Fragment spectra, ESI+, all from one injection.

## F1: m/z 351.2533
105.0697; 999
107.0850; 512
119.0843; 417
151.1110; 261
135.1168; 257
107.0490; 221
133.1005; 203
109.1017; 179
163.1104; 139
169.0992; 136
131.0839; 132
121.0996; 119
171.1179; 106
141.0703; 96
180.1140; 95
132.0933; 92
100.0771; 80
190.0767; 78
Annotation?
C21H35O4+; most likely C21H34O4 as [M+H]+. No structure assigned. It comes off at 653 s.
Assigned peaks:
- 105.0697: C8H9+
- 107.0490: C7H7O+
- 107.0850: C8H11+
- 109.1017: C8H13+
- 119.0843: C9H11+
- 135.1168: C10H15+
- 141.0703: C11H9+
- 151.1110: C10H15O+
- 163.1104: C11H15O+

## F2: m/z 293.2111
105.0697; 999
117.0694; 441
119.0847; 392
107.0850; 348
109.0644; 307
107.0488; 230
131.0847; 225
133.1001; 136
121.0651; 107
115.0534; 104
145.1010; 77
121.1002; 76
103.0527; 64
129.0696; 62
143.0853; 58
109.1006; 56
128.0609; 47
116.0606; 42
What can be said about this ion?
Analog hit: 19 norandrosterone | CC12CCC3C4CCC(O)CC4CCC3C1CCC2=O | [M+H]+ | delta +15.9949 | +O. (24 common, 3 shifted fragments) Ion C18H29O3+, neutral C18H28O3. The link is tentative. It comes off at 653 s.
Assigned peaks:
- 105.0697: C8H9+
- 107.0488: C7H7O+
- 107.0850: C8H11+
- 109.0644: C7H9O+
- 109.1006: C8H13+
- 115.0534: C9H7+
- 117.0694: C9H9+
- 119.0847: C9H11+
- 121.0651: C8H9O+
- 129.0696: C10H9+
- 131.0847: C10H11+
- 143.0853: C11H11+
- 145.1010: C11H13+

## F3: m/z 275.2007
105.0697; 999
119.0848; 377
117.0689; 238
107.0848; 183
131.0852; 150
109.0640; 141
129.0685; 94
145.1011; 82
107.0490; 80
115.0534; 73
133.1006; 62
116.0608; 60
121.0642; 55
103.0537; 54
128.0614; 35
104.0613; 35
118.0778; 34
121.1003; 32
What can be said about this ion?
Ion formula C18H27O2+; adduct and structure open. It comes off at 655 s.
Assigned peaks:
- 103.0537: C8H7+
- 105.0697: C8H9+
- 107.0490: C7H7O+
- 107.0848: C8H11+
- 109.0640: C7H9O+
- 115.0534: C9H7+
- 117.0689: C9H9+
- 119.0848: C9H11+
- 121.0642: C8H9O+
- 129.0685: C10H9+
- 131.0852: C10H11+
- 145.1011: C11H13+

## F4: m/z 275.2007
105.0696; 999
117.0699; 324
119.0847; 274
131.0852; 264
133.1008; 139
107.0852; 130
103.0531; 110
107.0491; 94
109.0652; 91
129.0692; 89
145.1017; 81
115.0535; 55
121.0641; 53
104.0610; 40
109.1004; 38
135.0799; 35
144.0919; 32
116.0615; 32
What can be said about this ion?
Ion formula C18H27O2+; adduct and structure open. It comes off at 656 s.
Assigned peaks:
- 103.0531: C8H7+
- 105.0696: C8H9+
- 107.0491: C7H7O+
- 107.0852: C8H11+
- 109.0652: C7H9O+
- 115.0535: C9H7+
- 117.0699: C9H9+
- 119.0847: C9H11+
- 121.0641: C8H9O+
- 129.0692: C10H9+
- 131.0852: C10H11+

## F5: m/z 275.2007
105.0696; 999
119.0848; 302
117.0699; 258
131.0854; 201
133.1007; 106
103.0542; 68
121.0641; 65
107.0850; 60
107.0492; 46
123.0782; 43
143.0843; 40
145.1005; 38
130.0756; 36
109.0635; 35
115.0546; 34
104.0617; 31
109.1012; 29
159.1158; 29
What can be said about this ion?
Ion formula C18H27O2+; adduct and structure open. It comes off at 657 s.
Assigned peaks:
- 103.0542: C8H7+
- 105.0696: C8H9+
- 107.0492: C7H7O+
- 107.0850: C8H11+
- 117.0699: C9H9+
- 119.0848: C9H11+
- 121.0641: C8H9O+
- 131.0854: C10H11+
- 143.0843: C11H11+

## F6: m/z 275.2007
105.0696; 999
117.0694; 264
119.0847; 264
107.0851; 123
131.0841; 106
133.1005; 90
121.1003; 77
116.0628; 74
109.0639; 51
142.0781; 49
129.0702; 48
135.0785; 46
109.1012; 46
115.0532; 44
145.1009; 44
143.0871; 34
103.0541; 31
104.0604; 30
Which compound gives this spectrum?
Ion formula C18H27O2+; adduct and structure open. It comes off at 658 s.
Assigned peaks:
- 105.0696: C8H9+
- 107.0851: C8H11+
- 109.0639: C7H9O+
- 109.1012: C8H13+
- 115.0532: C9H7+
- 117.0694: C9H9+
- 119.0847: C9H11+
- 129.0702: C10H9+
- 131.0841: C10H11+
- 145.1009: C11H13+

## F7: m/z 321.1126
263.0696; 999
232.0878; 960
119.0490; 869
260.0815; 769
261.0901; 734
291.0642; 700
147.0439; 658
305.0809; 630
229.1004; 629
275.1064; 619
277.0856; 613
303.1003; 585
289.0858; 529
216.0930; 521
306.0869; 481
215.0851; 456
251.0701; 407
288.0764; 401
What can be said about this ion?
Ion formula C20H17O4+; adduct and structure open. It comes off at 660 s.
Assigned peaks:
- 119.0490: C8H7O+
- 147.0439: C9H7O2+
- 215.0851: C17H11+
- 216.0930: C17H12+•
- 229.1004: C18H13+ loss of C2H4O4
- 232.0878: C17H12O+•
- 251.0701: C16H11O3+ loss of C4H6O
- 260.0815: C18H12O2+•
- 261.0901: C18H13O2+ loss of C2H4O2
- 263.0696: C17H11O3+ loss of C3H6O
- 275.1064: C19H15O2+ loss of CH2O2
- 277.0856: C18H13O3+ loss of C2H4O
- 288.0764: C19H12O3+•
- 289.0858: C19H13O3+ loss of CH4O
- 291.0642: C18H11O4+ loss of C2H6
- 303.1003: C20H15O3+ loss of H2O
- 305.0809: C19H13O4+ loss of CH4
- 306.0869: C19H14O4+•

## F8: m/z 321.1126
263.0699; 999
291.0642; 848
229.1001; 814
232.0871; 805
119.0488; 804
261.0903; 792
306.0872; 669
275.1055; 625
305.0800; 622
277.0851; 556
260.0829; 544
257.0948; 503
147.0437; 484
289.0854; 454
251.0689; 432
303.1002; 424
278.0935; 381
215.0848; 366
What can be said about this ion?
Ion formula C20H17O4+; adduct and structure open. It comes off at 661 s.
Assigned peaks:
- 119.0488: C8H7O+
- 147.0437: C9H7O2+
- 215.0848: C17H11+
- 229.1001: C18H13+ loss of C2H4O4
- 232.0871: C17H12O+•
- 251.0689: C16H11O3+ loss of C4H6O
- 257.0948: C19H13O+ loss of CH2O2 + H2O
- 260.0829: C18H12O2+•
- 261.0903: C18H13O2+ loss of C2H4O2
- 263.0699: C17H11O3+ loss of C3H6O
- 275.1055: C19H15O2+ loss of CH2O2
- 277.0851: C18H13O3+ loss of C2H4O
- 278.0935: C18H14O3+•
- 289.0854: C19H13O3+ loss of CH4O
- 291.0642: C18H11O4+ loss of C2H6
- 303.1002: C20H15O3+ loss of H2O
- 305.0800: C19H13O4+ loss of CH4
- 306.0872: C19H14O4+•

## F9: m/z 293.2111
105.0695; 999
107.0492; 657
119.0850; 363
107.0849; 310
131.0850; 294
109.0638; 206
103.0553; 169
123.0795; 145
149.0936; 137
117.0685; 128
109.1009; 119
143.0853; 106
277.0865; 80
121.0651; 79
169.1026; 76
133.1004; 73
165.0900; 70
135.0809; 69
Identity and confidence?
C18H29O3+; most likely C18H28O3 as [M+H]+. No structure assigned. It comes off at 662 s.
Assigned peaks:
- 105.0695: C8H9+
- 107.0492: C7H7O+
- 107.0849: C8H11+
- 109.0638: C7H9O+
- 109.1009: C8H13+
- 117.0685: C9H9+
- 119.0850: C9H11+
- 121.0651: C8H9O+
- 123.0795: C8H11O+
- 131.0850: C10H11+
- 135.0809: C9H11O+
- 143.0853: C11H11+
- 165.0900: C10H13O2+

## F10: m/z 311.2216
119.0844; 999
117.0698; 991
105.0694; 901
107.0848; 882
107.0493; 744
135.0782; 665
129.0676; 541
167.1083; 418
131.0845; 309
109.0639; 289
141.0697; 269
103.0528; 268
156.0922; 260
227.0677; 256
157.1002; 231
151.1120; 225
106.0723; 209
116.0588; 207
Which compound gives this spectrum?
Ion formula C18H31O4+; adduct and structure open. It comes off at 662 s.
Assigned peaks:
- 105.0694: C8H9+
- 107.0493: C7H7O+
- 107.0848: C8H11+
- 109.0639: C7H9O+
- 117.0698: C9H9+
- 119.0844: C9H11+
- 131.0845: C10H11+
- 141.0697: C11H9+
- 151.1120: C10H15O+
- 156.0922: C12H12+•
- 157.1002: C12H13+

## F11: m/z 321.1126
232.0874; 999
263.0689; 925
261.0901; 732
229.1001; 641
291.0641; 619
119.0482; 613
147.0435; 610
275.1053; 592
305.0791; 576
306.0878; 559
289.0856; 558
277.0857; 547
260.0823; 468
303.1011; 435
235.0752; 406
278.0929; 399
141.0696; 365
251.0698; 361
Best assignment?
Ion formula C20H17O4+; adduct and structure open. It comes off at 663 s.
Assigned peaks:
- 119.0482: C8H7O+
- 141.0696: C11H9+
- 147.0435: C9H7O2+
- 229.1001: C18H13+ loss of C2H4O4
- 232.0874: C17H12O+•
- 235.0752: C16H11O2+ loss of C4H6O2
- 251.0698: C16H11O3+ loss of C4H6O
- 260.0823: C18H12O2+•
- 261.0901: C18H13O2+ loss of C2H4O2
- 263.0689: C17H11O3+ loss of C3H6O
- 275.1053: C19H15O2+ loss of CH2O2
- 277.0857: C18H13O3+ loss of C2H4O
- 278.0929: C18H14O3+•
- 289.0856: C19H13O3+ loss of CH4O
- 291.0641: C18H11O4+ loss of C2H6
- 303.1011: C20H15O3+ loss of H2O
- 305.0791: C19H13O4+ loss of CH4
- 306.0878: C19H14O4+•

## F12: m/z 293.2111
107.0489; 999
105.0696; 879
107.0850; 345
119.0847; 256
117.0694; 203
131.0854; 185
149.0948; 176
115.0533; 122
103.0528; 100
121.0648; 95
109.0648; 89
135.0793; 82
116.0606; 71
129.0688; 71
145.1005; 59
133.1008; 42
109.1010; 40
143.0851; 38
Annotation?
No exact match. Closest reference: 19 norandrosterone, CC12CCC3C4CCC(O)CC4CCC3C1CCC2=O ([M+H]+ 277.2162), shifted by +15.9949 (+O). (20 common, 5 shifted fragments) Likely C18H28O3, observed as [M+H]+. Treat the relationship as a lead only. It comes off at 663 s.
Assigned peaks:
- 105.0696: C8H9+
- 107.0489: C7H7O+
- 107.0850: C8H11+
- 109.0648: C7H9O+
- 109.1010: C8H13+
- 115.0533: C9H7+
- 117.0694: C9H9+
- 119.0847: C9H11+
- 121.0648: C8H9O+
- 129.0688: C10H9+
- 131.0854: C10H11+
- 135.0793: C9H11O+
- 143.0851: C11H11+
- 145.1005: C11H13+

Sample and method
Organism or sample type: Oldenlandia diffusa
MS platform: 6545 Q-TOF LC/MS
Preparation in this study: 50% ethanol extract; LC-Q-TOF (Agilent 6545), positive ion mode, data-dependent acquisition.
Material: herbal medicine (traditional Chinese medicine) extract
Extract: 50% ethanol
Data set: TCM BHSSC 50% EtOH extract Positive ion data
